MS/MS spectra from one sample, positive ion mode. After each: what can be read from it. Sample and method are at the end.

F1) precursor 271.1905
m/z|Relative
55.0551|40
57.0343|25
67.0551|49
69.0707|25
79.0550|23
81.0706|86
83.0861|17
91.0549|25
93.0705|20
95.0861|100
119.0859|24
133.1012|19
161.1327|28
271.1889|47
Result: The ion is C15H27O4+. Estimated probability 1.00. Energy setting: 27.5.
Peak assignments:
  m/z 271.1889 precursor
  m/z 161.1327 C12H17+
  m/z 133.1012 C10H13+
  m/z 119.0859 C9H11+
  m/z 95.0861 C7H11+
  m/z 93.0705 C7H9+
  m/z 91.0549 C7H7+
  m/z 83.0861 C6H11+
  m/z 81.0706 C6H9+
  m/z 79.0550 C6H7+
  m/z 69.0707 C5H9+
  m/z 67.0551 C5H7+
  m/z 57.0343 C3H5O+
  m/z 55.0551 C4H7+

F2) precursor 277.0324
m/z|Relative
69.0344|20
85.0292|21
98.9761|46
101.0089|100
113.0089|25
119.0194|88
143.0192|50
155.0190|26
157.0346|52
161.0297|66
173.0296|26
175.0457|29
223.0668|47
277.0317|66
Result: Unknown. Energy setting: 27.5.

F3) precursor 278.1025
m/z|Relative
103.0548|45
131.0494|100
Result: The ion is C14H16NO5+. Estimated probability 0.94. Energy setting: 27.5.
Peak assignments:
  m/z 131.0494 C9H7O+
  m/z 103.0548 C8H7+

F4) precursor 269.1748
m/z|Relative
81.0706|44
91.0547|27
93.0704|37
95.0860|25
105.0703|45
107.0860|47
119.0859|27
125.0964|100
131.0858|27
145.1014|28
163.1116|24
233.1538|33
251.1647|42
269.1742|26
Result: Level 3: related to the [M+H-H2O]+ ion of Dihydroartemisinin, CC1CCC2C(C)C(O)OC3OC4(C)CCC1C32OO4, with +H2 (+2.0157 Da). Ion formula C15H25O4+. Likely change: two more hydrogens (a reduced form). The formula is firmer than the structure. Energy setting: 27.5.
Peak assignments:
  m/z 269.1742 precursor
  m/z 251.1647 C15H23O3+ (loss of H2O)
  m/z 233.1538 C15H21O2+ (loss of 2 H2O)
  m/z 163.1116 C11H15O+
  m/z 145.1014 C11H13+
  m/z 131.0858 C10H11+
  m/z 125.0964 C8H13O+
  m/z 119.0859 C9H11+
  m/z 107.0860 C8H11+
  m/z 105.0703 C8H9+
  m/z 95.0860 C7H11+
  m/z 93.0704 C7H9+
  m/z 91.0547 C7H7+
  m/z 81.0706 C6H9+

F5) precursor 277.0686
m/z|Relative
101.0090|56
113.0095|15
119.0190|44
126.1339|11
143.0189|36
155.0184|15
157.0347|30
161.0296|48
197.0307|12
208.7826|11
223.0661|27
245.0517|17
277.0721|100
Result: No confident match or formula. Energy setting: 27.5.

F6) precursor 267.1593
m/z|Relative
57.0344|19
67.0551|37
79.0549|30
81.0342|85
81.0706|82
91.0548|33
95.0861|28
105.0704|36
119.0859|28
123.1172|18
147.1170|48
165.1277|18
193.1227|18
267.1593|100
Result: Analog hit: Jasmonic acid | CCC=CCC1C(=O)CCC1CC(=O)O | [M+H]+ | delta +56.0262 | +C3H4O. Ion C15H23O4+, neutral C15H22O4. The scaffold is a hypothesis. Energy setting: 27.5.
Peak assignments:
  m/z 267.1593 precursor
  m/z 165.1277 C11H17O+
  m/z 147.1170 C11H15+
  m/z 123.1172 C9H15+
  m/z 119.0859 C9H11+
  m/z 105.0704 C8H9+
  m/z 95.0861 C7H11+
  m/z 91.0548 C7H7+
  m/z 81.0706 C6H9+
  m/z 81.0342 C5H5O+
  m/z 79.0549 C6H7+
  m/z 67.0551 C5H7+
  m/z 57.0344 C3H5O+

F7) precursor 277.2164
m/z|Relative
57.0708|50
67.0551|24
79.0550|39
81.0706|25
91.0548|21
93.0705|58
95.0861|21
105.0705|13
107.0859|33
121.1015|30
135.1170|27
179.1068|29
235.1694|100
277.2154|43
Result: The ion is C18H29O2+. Estimated probability 1.00. Energy setting: 27.5.
Peak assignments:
  m/z 277.2154 precursor
  m/z 235.1694 C15H23O2+ (loss of C3H6)
  m/z 179.1068 C11H15O2+ (loss of C7H14)
  m/z 135.1170 C10H15+
  m/z 121.1015 C9H13+
  m/z 107.0859 C8H11+
  m/z 105.0705 C8H9+
  m/z 95.0861 C7H11+
  m/z 93.0705 C7H9+
  m/z 91.0548 C7H7+
  m/z 81.0706 C6H9+
  m/z 79.0550 C6H7+
  m/z 67.0551 C5H7+
  m/z 57.0708 C4H9+

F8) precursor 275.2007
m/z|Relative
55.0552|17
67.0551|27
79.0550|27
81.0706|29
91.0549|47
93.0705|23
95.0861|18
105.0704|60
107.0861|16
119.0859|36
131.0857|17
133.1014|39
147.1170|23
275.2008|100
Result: The ion is C18H27O2+. Estimated probability 1.00. Energy setting: 27.5.
Peak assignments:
  m/z 275.2008 precursor
  m/z 147.1170 C11H15+
  m/z 133.1014 C10H13+
  m/z 131.0857 C10H11+
  m/z 119.0859 C9H11+
  m/z 107.0861 C8H11+
  m/z 105.0704 C8H9+
  m/z 95.0861 C7H11+
  m/z 93.0705 C7H9+
  m/z 91.0549 C7H7+
  m/z 81.0706 C6H9+
  m/z 79.0550 C6H7+
  m/z 67.0551 C5H7+
  m/z 55.0552 C4H7+

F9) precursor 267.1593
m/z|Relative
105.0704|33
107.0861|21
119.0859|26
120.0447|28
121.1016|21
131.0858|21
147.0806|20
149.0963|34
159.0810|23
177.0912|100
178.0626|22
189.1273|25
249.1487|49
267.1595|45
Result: The ion is C15H23O4+. Estimated probability 1.00. Energy setting: 27.5.
Peak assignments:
  m/z 267.1595 precursor
  m/z 249.1487 C15H21O3+ (loss of H2O)
  m/z 189.1273 C13H17O+ (loss of C2H6O3)
  m/z 178.0626 C10H10O3+•
  m/z 177.0912 C11H13O2+ (loss of C4H10O2)
  m/z 149.0963 C10H13O+
  m/z 147.0806 C10H11O+
  m/z 131.0858 C10H11+
  m/z 121.1016 C9H13+
  m/z 119.0859 C9H11+
  m/z 107.0861 C8H11+
  m/z 105.0704 C8H9+

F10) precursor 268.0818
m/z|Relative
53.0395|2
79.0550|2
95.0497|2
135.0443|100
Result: The ion is C12H14NO6+. Estimated probability 1.00. Energy setting: 27.5.
Peak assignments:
  m/z 135.0443 C8H7O2+

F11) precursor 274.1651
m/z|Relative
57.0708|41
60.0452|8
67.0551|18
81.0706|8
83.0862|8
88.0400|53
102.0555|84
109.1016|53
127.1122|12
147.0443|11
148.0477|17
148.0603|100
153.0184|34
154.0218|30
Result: Likely formula C13H23NO5 ([M+H]+, ion C13H24NO5+). Class: Carboxylic acids and derivatives. Estimated probability 0.96. Energy setting: 27.5.
Chance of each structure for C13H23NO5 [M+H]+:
  Glu-C8:0, CCCCCCCC(=O)NC(CCC(=O)O)C(=O)O: 0.29
  4-methoxy-2-(octanoylamino)-4-oxobutanoic acid, CCCCCCCC(=O)NC(CC(=O)OC)C(=O)O: 0.13
  not listed: 0.58
Peak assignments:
  m/z 148.0603 C5H10NO4+
  m/z 147.0443 C9H7O2+
  m/z 127.1122 C8H15O+
  m/z 109.1016 C8H13+
  m/z 102.0555 C4H8NO2+
  m/z 88.0400 C3H6NO2+
  m/z 83.0862 C6H11+
  m/z 81.0706 C6H9+
  m/z 67.0551 C5H7+
  m/z 60.0452 C2H6NO+
  m/z 57.0708 C4H9+

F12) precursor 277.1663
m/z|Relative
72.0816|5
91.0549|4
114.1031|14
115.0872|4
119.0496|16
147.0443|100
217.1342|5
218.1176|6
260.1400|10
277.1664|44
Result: Putatively Coumaroyl agmatine (C14H20N4O2, [M+H]+): NC(N)=NCCCCNC(=O)C=Cc1ccc(O)cc1. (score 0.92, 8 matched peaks). Energy setting: 27.5.
Peak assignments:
  m/z 277.1664 precursor
  m/z 260.1400 C14H18N3O2+ (loss of NH3)
  m/z 218.1176 C13H16NO2+ (*CCCCNC(=O)C=Cc1ccc(O)cc1)
  m/z 217.1342 C13H17N2O+ (loss of CH4N2O)
  m/z 147.0443 C9H7O2+ coumaroyl acylium
  m/z 119.0496 C8H7O+ (*C=Cc1ccc(O)cc1)
  m/z 115.0872 C5H11N2O+
  m/z 114.1031 C5H12N3+ (*CCCCN=C(N)N)
  m/z 91.0549 C7H7+ benzyl/tropylium
  m/z 72.0816 C4H10N+

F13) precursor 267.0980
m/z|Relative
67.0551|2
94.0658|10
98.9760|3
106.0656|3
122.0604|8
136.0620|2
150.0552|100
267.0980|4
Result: Likely formula C12H14N2O5 ([M+H]+, ion C12H15N2O5+). Estimated probability 0.76. Energy setting: 27.5.
Peak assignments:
  m/z 267.0980 precursor
  m/z 150.0552 C8H8NO2+
  m/z 122.0604 C7H8NO+
  m/z 94.0658 C6H8N+

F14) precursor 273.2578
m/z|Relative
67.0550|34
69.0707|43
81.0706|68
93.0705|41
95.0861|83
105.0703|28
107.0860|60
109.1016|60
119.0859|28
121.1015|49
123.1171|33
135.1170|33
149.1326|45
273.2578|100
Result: The ion is C20H33+. Estimated probability 1.00. Energy setting: 27.5.
Peak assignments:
  m/z 273.2578 precursor
  m/z 149.1326 C11H17+
  m/z 135.1170 C10H15+
  m/z 123.1171 C9H15+
  m/z 121.1015 C9H13+
  m/z 119.0859 C9H11+
  m/z 109.1016 C8H13+
  m/z 107.0860 C8H11+
  m/z 105.0703 C8H9+
  m/z 95.0861 C7H11+
  m/z 93.0705 C7H9+
  m/z 81.0706 C6H9+
  m/z 69.0707 C5H9+
  m/z 67.0550 C5H7+

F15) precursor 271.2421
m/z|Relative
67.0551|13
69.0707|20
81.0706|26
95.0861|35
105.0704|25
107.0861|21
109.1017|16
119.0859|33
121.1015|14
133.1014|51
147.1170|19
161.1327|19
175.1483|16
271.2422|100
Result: The ion is C20H31+. Estimated probability 1.00. Energy setting: 27.5.
Peak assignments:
  m/z 271.2422 precursor
  m/z 175.1483 C13H19+ (loss of C7H12)
  m/z 161.1327 C12H17+
  m/z 147.1170 C11H15+
  m/z 133.1014 C10H13+
  m/z 121.1015 C9H13+
  m/z 119.0859 C9H11+
  m/z 109.1017 C8H13+
  m/z 107.0861 C8H11+
  m/z 105.0704 C8H9+
  m/z 95.0861 C7H11+
  m/z 81.0706 C6H9+
  m/z 69.0707 C5H9+
  m/z 67.0551 C5H7+

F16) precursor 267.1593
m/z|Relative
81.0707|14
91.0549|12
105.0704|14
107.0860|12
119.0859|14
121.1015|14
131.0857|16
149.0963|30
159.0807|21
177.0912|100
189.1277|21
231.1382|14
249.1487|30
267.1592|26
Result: The ion is C15H23O4+. Estimated probability 1.00. Energy setting: 27.5.
Peak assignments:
  m/z 267.1592 precursor
  m/z 249.1487 C15H21O3+ (loss of H2O)
  m/z 231.1382 C15H19O2+ (loss of 2 H2O)
  m/z 189.1277 C13H17O+ (loss of C2H6O3)
  m/z 177.0912 C11H13O2+ (loss of C4H10O2)
  m/z 149.0963 C10H13O+
  m/z 131.0857 C10H11+
  m/z 121.1015 C9H13+
  m/z 119.0859 C9H11+
  m/z 107.0860 C8H11+
  m/z 105.0704 C8H9+
  m/z 91.0549 C7H7+
  m/z 81.0707 C6H9+

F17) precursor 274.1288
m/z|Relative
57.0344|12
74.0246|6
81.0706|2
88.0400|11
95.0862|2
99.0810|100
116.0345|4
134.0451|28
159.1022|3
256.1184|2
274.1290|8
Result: Likely formula C12H19NO6 ([M+H]+, ion C12H20NO6+). Estimated probability 0.93. Energy setting: 27.5.
Chance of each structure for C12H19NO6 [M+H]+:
  CC1CCCC(CC(=O)NC(CC(=O)O)C(=O)O)O1 (in silico): 0.13
  CC(=O)CCCCCC(=O)NC(CC(=O)O)C(=O)O (in silico): 0.07
  not listed: 0.80
Peak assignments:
  m/z 274.1290 precursor
  m/z 134.0451 C4H8NO4+
  m/z 116.0345 C4H6NO3+
  m/z 99.0810 C6H11O+
  m/z 88.0400 C3H6NO2+
  m/z 74.0246 C2H4NO2+
  m/z 57.0344 C3H5O+

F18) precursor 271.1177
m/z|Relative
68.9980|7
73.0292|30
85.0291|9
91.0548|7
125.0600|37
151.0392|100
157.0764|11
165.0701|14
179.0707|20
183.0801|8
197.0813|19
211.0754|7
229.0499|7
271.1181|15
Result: Likely formula C13H18O6 ([M+H]+, ion C13H19O6+). Estimated probability 0.92. Energy setting: 27.5.
Chance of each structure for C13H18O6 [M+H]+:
  COc1cc(C(=O)CCOCC(O)CO)ccc1O (in silico): 0.18
  not listed: 0.82
Peak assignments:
  m/z 271.1181 precursor
  m/z 197.0813 C10H13O4+ (loss of C3H6O2)
  m/z 179.0707 C10H11O3+ (loss of C3H8O3)
  m/z 151.0392 C8H7O3+
  m/z 125.0600 C7H9O2+
  m/z 91.0548 C7H7+
  m/z 85.0291 C4H5O2+
  m/z 73.0292 C3H5O2+
  m/z 68.9980 C3HO2+

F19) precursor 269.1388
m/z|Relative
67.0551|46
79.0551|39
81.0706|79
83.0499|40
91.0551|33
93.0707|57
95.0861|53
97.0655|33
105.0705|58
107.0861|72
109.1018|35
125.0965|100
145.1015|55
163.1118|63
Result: The ion is C14H21O5+. Estimated probability 1.00. Energy setting: 27.5.
Peak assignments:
  m/z 163.1118 C11H15O+
  m/z 145.1015 C11H13+
  m/z 125.0965 C8H13O+
  m/z 109.1018 C8H13+
  m/z 107.0861 C8H11+
  m/z 105.0705 C8H9+
  m/z 97.0655 C6H9O+
  m/z 95.0861 C7H11+
  m/z 93.0707 C7H9+
  m/z 91.0551 C7H7+
  m/z 83.0499 C5H7O+
  m/z 81.0706 C6H9+
  m/z 79.0551 C6H7+
  m/z 67.0551 C5H7+

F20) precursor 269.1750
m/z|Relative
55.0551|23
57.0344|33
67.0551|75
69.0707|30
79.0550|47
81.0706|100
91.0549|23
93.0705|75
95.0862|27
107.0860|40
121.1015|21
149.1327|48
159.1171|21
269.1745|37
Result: The ion is C15H25O4+. Estimated probability 1.00. Energy setting: 27.5.
Peak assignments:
  m/z 269.1745 precursor
  m/z 159.1171 C12H15+
  m/z 149.1327 C11H17+
  m/z 121.1015 C9H13+
  m/z 107.0860 C8H11+
  m/z 95.0862 C7H11+
  m/z 93.0705 C7H9+
  m/z 91.0549 C7H7+
  m/z 81.0706 C6H9+
  m/z 79.0550 C6H7+
  m/z 69.0707 C5H9+
  m/z 67.0551 C5H7+
  m/z 57.0344 C3H5O+
  m/z 55.0551 C4H7+

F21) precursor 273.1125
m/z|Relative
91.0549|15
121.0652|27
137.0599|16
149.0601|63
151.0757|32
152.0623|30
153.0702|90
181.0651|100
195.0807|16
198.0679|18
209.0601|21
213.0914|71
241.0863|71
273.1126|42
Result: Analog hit: Rhapontigenin | COc1ccc(C=Cc2cc(O)cc(O)c2)cc1O | [M+H]+ | delta +14.0157 | +CH2. Ion C16H17O4+, neutral C16H16O4. The scaffold is a hypothesis. Energy setting: 27.5.
Peak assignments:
  m/z 273.1126 precursor
  m/z 241.0863 C15H13O3+ (loss of CH4O)
  m/z 213.0914 C14H13O2+ (loss of C2H4O2)
  m/z 209.0601 C14H9O2+ (loss of C2H8O2)
  m/z 198.0679 C13H10O2+•
  m/z 195.0807 C14H11O+ (loss of C2H6O3)
  m/z 181.0651 C13H9O+ (loss of C3H8O3)
  m/z 153.0702 C12H9+
  m/z 152.0623 C12H8+•
  m/z 151.0757 C9H11O2+
  m/z 149.0601 C9H9O2+
  m/z 137.0599 C8H9O2+
  m/z 121.0652 C8H9O+
  m/z 91.0549 C7H7+

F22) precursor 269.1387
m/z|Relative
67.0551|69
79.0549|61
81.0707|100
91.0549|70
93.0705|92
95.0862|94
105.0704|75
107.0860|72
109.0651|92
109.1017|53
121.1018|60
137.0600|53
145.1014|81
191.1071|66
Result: Likely formula C14H20O5 ([M+H]+, ion C14H21O5+). Estimated probability 0.89. Energy setting: 27.5.
Peak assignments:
  m/z 191.1071 C12H15O2+ (loss of C2H6O3)
  m/z 145.1014 C11H13+
  m/z 137.0600 C8H9O2+
  m/z 121.1018 C9H13+
  m/z 109.1017 C8H13+
  m/z 109.0651 C7H9O+
  m/z 107.0860 C8H11+
  m/z 105.0704 C8H9+
  m/z 95.0862 C7H11+
  m/z 93.0705 C7H9+
  m/z 91.0549 C7H7+
  m/z 81.0707 C6H9+
  m/z 79.0549 C6H7+
  m/z 67.0551 C5H7+

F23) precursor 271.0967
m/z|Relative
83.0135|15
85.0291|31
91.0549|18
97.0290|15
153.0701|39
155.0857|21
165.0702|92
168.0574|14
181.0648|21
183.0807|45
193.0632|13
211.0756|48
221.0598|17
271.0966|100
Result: Likely formula C16H14O4 ([M+H]+, ion C16H15O4+). Estimated probability 0.86. Energy setting: 27.5.
Chance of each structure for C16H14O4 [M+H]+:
  COc1cc(C=Cc2ccc(O)c(C=O)c2)ccc1O: 0.09
  COc1cc(C=Cc2ccc(O)cc2)cc(C=O)c1O (in silico): 0.04
  not listed: 0.87
Peak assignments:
  m/z 271.0966 precursor
  m/z 221.0598 C15H9O2+ (loss of CH6O2)
  m/z 211.0756 C14H11O2+ (loss of C2H4O2)
  m/z 183.0807 C13H11O+ (loss of C3H4O3)
  m/z 181.0648 C13H9O+ (loss of C3H6O3)
  m/z 168.0574 C12H8O+•
  m/z 165.0702 C13H9+
  m/z 155.0857 C12H11+
  m/z 153.0701 C12H9+
  m/z 97.0290 C5H5O2+
  m/z 91.0549 C7H7+
  m/z 85.0291 C4H5O2+
  m/z 83.0135 C4H3O2+

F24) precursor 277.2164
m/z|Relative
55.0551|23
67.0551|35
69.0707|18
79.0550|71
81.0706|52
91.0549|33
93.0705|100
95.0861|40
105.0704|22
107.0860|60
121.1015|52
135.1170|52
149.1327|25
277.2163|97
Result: C18H30O3, seen as [M+H-H2O]+: FA 18:3;O. Only the carbons, unsaturation and extra oxygens of the chain are known. Energy setting: 27.5.
Peak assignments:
  m/z 277.2163 precursor
  m/z 149.1327 C11H17+
  m/z 135.1170 C10H15+
  m/z 121.1015 C9H13+
  m/z 107.0860 C8H11+
  m/z 105.0704 C8H9+
  m/z 95.0861 C7H11+
  m/z 93.0705 C7H9+
  m/z 91.0549 C7H7+
  m/z 81.0706 C6H9+
  m/z 79.0550 C6H7+
  m/z 69.0707 C5H9+
  m/z 67.0551 C5H7+
  m/z 55.0551 C4H7+

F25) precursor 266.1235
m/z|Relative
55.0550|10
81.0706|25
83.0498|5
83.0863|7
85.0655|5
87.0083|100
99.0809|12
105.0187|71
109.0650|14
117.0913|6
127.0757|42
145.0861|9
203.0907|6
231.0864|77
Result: Likely formula C10H16O7 ([M+NH4]+, ion C10H20NO7+). Estimated probability 0.99. Energy setting: 27.5.
Peak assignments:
  m/z 231.0864 C10H15O6+ (loss of H2O + NH3)
  m/z 145.0861 C7H13O3+
  m/z 127.0757 C7H11O2+
  m/z 117.0913 C6H13O2+
  m/z 109.0650 C7H9O+
  m/z 105.0187 C3H5O4+
  m/z 99.0809 C6H11O+
  m/z 87.0083 C3H3O3+
  m/z 85.0655 C5H9O+
  m/z 83.0863 C6H11+
  m/z 83.0498 C5H7O+
  m/z 81.0706 C6H9+
  m/z 55.0550 C4H7+

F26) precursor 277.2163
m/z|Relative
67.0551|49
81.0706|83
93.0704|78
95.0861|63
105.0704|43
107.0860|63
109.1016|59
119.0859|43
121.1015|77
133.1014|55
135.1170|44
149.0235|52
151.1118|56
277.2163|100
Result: The ion is C18H29O2+. Estimated probability 1.00. Energy setting: 27.5.
Peak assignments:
  m/z 277.2163 precursor
  m/z 151.1118 C10H15O+
  m/z 135.1170 C10H15+
  m/z 133.1014 C10H13+
  m/z 121.1015 C9H13+
  m/z 119.0859 C9H11+
  m/z 109.1016 C8H13+
  m/z 107.0860 C8H11+
  m/z 105.0704 C8H9+
  m/z 95.0861 C7H11+
  m/z 93.0704 C7H9+
  m/z 81.0706 C6H9+
  m/z 67.0551 C5H7+

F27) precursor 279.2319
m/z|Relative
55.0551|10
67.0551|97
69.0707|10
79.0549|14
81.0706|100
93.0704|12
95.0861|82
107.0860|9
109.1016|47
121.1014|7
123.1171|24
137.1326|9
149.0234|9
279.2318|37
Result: The ion is C18H31O2+. Estimated probability 1.00. Energy setting: 27.5.
Peak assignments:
  m/z 279.2318 precursor
  m/z 137.1326 C10H17+
  m/z 123.1171 C9H15+
  m/z 121.1014 C9H13+
  m/z 109.1016 C8H13+
  m/z 107.0860 C8H11+
  m/z 95.0861 C7H11+
  m/z 93.0704 C7H9+
  m/z 81.0706 C6H9+
  m/z 79.0549 C6H7+
  m/z 69.0707 C5H9+
  m/z 67.0551 C5H7+
  m/z 55.0551 C4H7+

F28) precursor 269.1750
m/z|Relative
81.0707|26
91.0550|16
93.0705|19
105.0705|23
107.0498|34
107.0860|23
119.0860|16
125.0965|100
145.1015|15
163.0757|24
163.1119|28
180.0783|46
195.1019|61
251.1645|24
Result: The ion is C15H25O4+. Estimated probability 1.00. Energy setting: 27.5.
Peak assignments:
  m/z 251.1645 C15H23O3+ (loss of H2O)
  m/z 195.1019 C11H15O3+ (loss of C4H10O)
  m/z 180.0783 C10H12O3+•
  m/z 163.1119 C11H15O+
  m/z 145.1015 C11H13+
  m/z 125.0965 C8H13O+
  m/z 119.0860 C9H11+
  m/z 107.0860 C8H11+
  m/z 107.0498 C7H7O+
  m/z 105.0705 C8H9+
  m/z 93.0705 C7H9+
  m/z 91.0550 C7H7+
  m/z 81.0707 C6H9+

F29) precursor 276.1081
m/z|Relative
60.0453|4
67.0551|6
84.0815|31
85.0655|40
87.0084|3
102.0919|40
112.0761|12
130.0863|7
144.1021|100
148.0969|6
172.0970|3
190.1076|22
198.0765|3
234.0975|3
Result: The ion is C11H18NO7+. Class: Carboxylic acids and derivatives. Estimated probability 0.97. Energy setting: 27.5.
Peak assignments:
  m/z 190.1076 C8H16NO4+ (loss of C3H2O3)
  m/z 148.0969 C6H14NO3+
  m/z 144.1021 C7H14NO2+
  m/z 130.0863 C6H12NO2+
  m/z 112.0761 C6H10NO+
  m/z 102.0919 C5H12NO+
  m/z 85.0655 C5H9O+
  m/z 84.0815 C5H10N+
  m/z 67.0551 C5H7+
  m/z 60.0453 C2H6NO+

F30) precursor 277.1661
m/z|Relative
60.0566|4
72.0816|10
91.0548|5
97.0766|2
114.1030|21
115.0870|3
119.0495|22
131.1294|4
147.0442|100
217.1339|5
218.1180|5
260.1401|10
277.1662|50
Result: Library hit: Coumaroyl agmatine; C14H20N4O2; [M+H]+; NC(N)=NCCCCNC(=O)C=Cc1ccc(O)cc1. A positional isomer or stereoisomer could give the same spectrum. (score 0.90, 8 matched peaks). Energy setting: 27.5.
Peak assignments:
  m/z 277.1662 precursor
  m/z 260.1401 C14H18N3O2+ (loss of NH3)
  m/z 218.1180 C13H16NO2+ (*CCCCNC(=O)C=Cc1ccc(O)cc1)
  m/z 217.1339 C13H17N2O+ (loss of CH4N2O)
  m/z 147.0442 C9H7O2+ coumaroyl acylium
  m/z 131.1294 C5H15N4+ (*NCCCCN=C(N)N)
  m/z 119.0495 C8H7O+ (*C=Cc1ccc(O)cc1)
  m/z 115.0870 C5H11N2O+
  m/z 114.1030 C5H12N3+ (*CCCCN=C(N)N)
  m/z 91.0548 C7H7+ benzyl/tropylium
  m/z 72.0816 C4H10N+

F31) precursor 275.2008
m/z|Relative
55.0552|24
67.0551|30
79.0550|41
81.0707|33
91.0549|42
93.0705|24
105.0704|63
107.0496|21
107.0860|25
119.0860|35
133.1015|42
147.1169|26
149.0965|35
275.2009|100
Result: The ion is C18H27O2+. Estimated probability 1.00. Energy setting: 27.5.
Peak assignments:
  m/z 275.2009 precursor
  m/z 149.0965 C10H13O+
  m/z 147.1169 C11H15+
  m/z 133.1015 C10H13+
  m/z 119.0860 C9H11+
  m/z 107.0860 C8H11+
  m/z 107.0496 C7H7O+
  m/z 105.0704 C8H9+
  m/z 93.0705 C7H9+
  m/z 91.0549 C7H7+
  m/z 81.0707 C6H9+
  m/z 79.0550 C6H7+
  m/z 67.0551 C5H7+
  m/z 55.0552 C4H7+

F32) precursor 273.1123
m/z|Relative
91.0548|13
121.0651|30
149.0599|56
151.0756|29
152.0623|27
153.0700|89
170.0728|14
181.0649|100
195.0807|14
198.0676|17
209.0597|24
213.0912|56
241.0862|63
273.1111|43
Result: Level 3: related to the [M+H]+ ion of Rhapontigenin, COc1ccc(C=Cc2cc(O)cc(O)c2)cc1O, with +CH2 (+14.0157 Da). So [M+H]+ of C16H16O4. Reads as one more CH2 (methylated form or homolog). The formula is firmer than the structure. Energy setting: 27.5.
Peak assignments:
  m/z 273.1111 precursor
  m/z 241.0862 C15H13O3+ (loss of CH4O)
  m/z 213.0912 C14H13O2+ (loss of C2H4O2)
  m/z 209.0597 C14H9O2+ (loss of C2H8O2)
  m/z 198.0676 C13H10O2+•
  m/z 195.0807 C14H11O+ (loss of C2H6O3)
  m/z 181.0649 C13H9O+ (loss of C3H8O3)
  m/z 153.0700 C12H9+
  m/z 152.0623 C12H8+•
  m/z 151.0756 C9H11O2+
  m/z 149.0599 C9H9O2+
  m/z 121.0651 C8H9O+
  m/z 91.0548 C7H7+

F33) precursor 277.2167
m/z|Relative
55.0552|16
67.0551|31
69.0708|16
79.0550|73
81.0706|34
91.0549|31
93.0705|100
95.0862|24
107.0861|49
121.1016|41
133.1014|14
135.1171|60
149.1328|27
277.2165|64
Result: FA 18:3;O, C18H30O3, [M+H-H2O]+ (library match). Energy setting: 27.5.
Peak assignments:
  m/z 277.2165 precursor
  m/z 149.1328 C11H17+
  m/z 135.1171 C10H15+
  m/z 133.1014 C10H13+
  m/z 121.1016 C9H13+
  m/z 107.0861 C8H11+
  m/z 95.0862 C7H11+
  m/z 93.0705 C7H9+
  m/z 91.0549 C7H7+
  m/z 81.0706 C6H9+
  m/z 79.0550 C6H7+
  m/z 69.0708 C5H9+
  m/z 67.0551 C5H7+
  m/z 55.0552 C4H7+

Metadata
Species named by the depositors: Euonymus alatus
MS platform: Q Exactive
Dataset: Reference metabolome of Euonymus alatus, several tissues, redundant spectra removed
